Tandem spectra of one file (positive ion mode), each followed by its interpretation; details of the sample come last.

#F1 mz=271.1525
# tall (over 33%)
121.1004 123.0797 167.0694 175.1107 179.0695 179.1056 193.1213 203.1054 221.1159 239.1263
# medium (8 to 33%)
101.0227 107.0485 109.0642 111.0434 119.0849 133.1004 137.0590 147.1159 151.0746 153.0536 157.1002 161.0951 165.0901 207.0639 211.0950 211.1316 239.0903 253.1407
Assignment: Ion formula C14H23O5+; adduct and structure open. RT = 382 s.
Assigned peaks: 101.0227 C4H5O3+; 107.0485 C7H7O+; 109.0642 C7H9O+; 111.0434 C6H7O2+; 119.0849 C9H11+; 121.1004 C9H13+; 123.0797 C8H11O+; 133.1004 C10H13+; 137.0590 C8H9O2+; 147.1159 C11H15+; 151.0746 C9H11O2+; 153.0536 C8H9O3+; 157.1002 C12H13+; 161.0951 C11H13O+; 165.0901 C10H13O2+; 167.0694 C9H11O3+; 175.1107 C12H15O+; 179.1056 C11H15O2+; 193.1213 C12H17O2+; 203.1054 C13H15O2+; 211.0950 C11H15O4+; 211.1316 C12H19O3+; 221.1159 C13H17O3+; 239.1263 C13H19O4+

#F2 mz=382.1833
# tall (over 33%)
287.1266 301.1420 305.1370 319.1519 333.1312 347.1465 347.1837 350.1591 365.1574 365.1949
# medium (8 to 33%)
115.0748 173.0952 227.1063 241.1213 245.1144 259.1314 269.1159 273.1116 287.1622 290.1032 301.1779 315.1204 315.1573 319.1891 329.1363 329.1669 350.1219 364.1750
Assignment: Likely formula C19H24O7 ([M+NH4]+, ion C19H28NO7+). RT = 384 s.
Assigned peaks: 115.0748 C6H11O2+; 173.0952 C12H13O+; 241.1213 C16H17O2+; 259.1314 C16H19O3+; 269.1159 C17H17O3+; 287.1266 C17H19O4+; 287.1622 C18H23O3+; 301.1420 C18H21O4+; 305.1370 C17H21O5+; 315.1204 C18H19O5+; 319.1519 C18H23O5+; 329.1363 C19H21O5+; 333.1312 C18H21O6+; 347.1465 C19H23O6+; 365.1574 C19H25O7+

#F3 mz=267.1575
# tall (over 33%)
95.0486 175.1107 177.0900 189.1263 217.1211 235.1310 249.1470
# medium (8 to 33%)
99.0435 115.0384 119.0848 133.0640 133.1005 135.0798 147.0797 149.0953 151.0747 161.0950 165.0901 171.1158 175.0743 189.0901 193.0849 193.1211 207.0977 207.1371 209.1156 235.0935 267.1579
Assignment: Ion formula C15H23O4+; adduct and structure open. RT = 384 s.
Assigned peaks: 95.0486 C6H7O+; 99.0435 C5H7O2+; 115.0384 C5H7O3+; 119.0848 C9H11+; 133.0640 C9H9O+; 133.1005 C10H13+; 135.0798 C9H11O+; 147.0797 C10H11O+; 149.0953 C10H13O+; 151.0747 C9H11O2+; 161.0950 C11H13O+; 165.0901 C10H13O2+; 171.1158 C13H15+; 175.1107 C12H15O+; 177.0900 C11H13O2+; 189.0901 C12H13O2+; 189.1263 C13H17O+; 193.0849 C11H13O3+; 193.1211 C12H17O2+; 207.1371 C13H19O2+; 209.1156 C12H17O3+; 217.1211 C14H17O2+; 235.1310 C14H19O3+; 249.1470 C15H21O3+; 267.1579 C15H23O4+ precursor

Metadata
Listed for the study as a whole: environmental samples, Synechococcus
MS platform: Q Exactive Plus
Preparation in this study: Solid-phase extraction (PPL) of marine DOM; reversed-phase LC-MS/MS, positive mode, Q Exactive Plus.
Sample metadata: material: marine dissolved organic matter; method: positive mode MS2, Q Exactive Plus
Project: DOM Inter-Laboratory-LCMS-2021-Lab030
